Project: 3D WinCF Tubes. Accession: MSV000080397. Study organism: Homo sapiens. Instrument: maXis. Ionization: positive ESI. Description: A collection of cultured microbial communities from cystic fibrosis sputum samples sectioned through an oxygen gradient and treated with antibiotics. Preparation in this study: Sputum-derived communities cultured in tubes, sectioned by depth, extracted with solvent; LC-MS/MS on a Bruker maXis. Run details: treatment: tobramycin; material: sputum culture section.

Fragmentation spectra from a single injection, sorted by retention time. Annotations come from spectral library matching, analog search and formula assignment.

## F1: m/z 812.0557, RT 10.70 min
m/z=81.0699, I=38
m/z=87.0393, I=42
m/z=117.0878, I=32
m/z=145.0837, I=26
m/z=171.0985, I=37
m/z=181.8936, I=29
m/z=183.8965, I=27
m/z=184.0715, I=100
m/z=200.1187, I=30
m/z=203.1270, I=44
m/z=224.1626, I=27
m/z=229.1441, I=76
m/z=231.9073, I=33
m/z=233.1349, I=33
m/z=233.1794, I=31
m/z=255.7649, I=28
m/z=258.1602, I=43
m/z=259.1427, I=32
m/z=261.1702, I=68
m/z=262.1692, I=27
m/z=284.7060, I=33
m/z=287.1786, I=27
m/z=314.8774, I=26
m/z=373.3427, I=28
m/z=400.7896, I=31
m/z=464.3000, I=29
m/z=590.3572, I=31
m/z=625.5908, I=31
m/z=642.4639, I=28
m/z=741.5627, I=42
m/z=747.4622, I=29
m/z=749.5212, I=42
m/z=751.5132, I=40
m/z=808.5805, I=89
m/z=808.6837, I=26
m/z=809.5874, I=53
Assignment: Unknown.

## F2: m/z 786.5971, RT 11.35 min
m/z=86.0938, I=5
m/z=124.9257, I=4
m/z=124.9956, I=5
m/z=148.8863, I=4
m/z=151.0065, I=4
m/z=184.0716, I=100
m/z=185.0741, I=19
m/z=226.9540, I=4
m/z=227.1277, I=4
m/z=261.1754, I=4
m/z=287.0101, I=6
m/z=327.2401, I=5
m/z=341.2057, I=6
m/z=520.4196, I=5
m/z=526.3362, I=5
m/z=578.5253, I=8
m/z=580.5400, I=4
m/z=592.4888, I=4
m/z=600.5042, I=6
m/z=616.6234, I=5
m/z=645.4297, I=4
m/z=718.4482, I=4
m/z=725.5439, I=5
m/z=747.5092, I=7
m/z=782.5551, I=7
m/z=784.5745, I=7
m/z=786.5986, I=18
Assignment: Fragments are those of a phosphatidylcholine. Mass fits PC 36:2, C44H84NO8P, as [M+H]+. Sum composition; the individual chains are not resolved.
Assigned peaks: 786.5986 C44H85NO8P+ (precursor); 725.5439 C42H78O7P+; 600.5042 C35H71NO4P+; 578.5253 C33H73NO4P+; 341.2057 C15H34O6P+; 227.1277 C12H19O4+

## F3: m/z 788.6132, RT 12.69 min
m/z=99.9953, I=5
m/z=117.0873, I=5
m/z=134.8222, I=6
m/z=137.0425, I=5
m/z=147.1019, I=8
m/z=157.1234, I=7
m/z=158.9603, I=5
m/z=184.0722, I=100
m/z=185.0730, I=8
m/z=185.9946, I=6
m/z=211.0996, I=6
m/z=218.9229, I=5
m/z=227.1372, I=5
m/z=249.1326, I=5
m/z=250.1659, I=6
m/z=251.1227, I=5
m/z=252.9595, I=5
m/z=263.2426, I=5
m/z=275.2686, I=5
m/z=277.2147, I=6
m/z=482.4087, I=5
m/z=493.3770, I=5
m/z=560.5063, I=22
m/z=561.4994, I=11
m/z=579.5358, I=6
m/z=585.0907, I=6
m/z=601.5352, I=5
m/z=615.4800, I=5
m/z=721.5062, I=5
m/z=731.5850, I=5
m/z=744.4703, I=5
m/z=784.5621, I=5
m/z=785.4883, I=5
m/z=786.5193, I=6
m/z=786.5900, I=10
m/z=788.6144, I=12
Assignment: Fragments are those of a phosphatidylcholine. Mass fits PC 36:1, C44H86NO8P, as [M+H]+.
Assigned peaks: 788.6144 C44H87NO8P+ (precursor); 579.5358 C37H71O4+; 561.4994 C33H70O4P+; 277.2147 C18H29O2+; 250.1659 C11H24NO5+; 185.9946 C6H5NO4P+; 147.1019 C7H15O3+

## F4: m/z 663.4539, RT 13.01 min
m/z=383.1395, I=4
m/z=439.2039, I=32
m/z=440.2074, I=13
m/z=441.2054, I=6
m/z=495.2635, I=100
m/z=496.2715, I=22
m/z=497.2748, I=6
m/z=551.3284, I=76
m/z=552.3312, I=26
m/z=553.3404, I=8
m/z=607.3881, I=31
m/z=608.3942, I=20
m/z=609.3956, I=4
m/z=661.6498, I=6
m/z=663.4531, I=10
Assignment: Neutral formula C42H63O4P ([M+H]+); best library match Tris(2,4-di-tert-butylphenyl)phosphate, SMILES CC(C)(C)c1ccc(OP(=O)(Oc2ccc(C(C)(C)C)cc2C(C)(C)C)Oc2ccc(C(C)(C)C)cc2C(C)(C)C)c(C(C)(C)C)c1. Regioisomers cannot be ruled out by MS2.
Assigned peaks: 663.4531 C42H64O4P+ (precursor); 607.3881 C38H56O4P+; 553.3404 C34H50O4P+; 551.3284 C34H48O4P+; 495.2635 C30H40O4P+; 439.2039 C26H32O4P+; 383.1395 C22H24O4P+
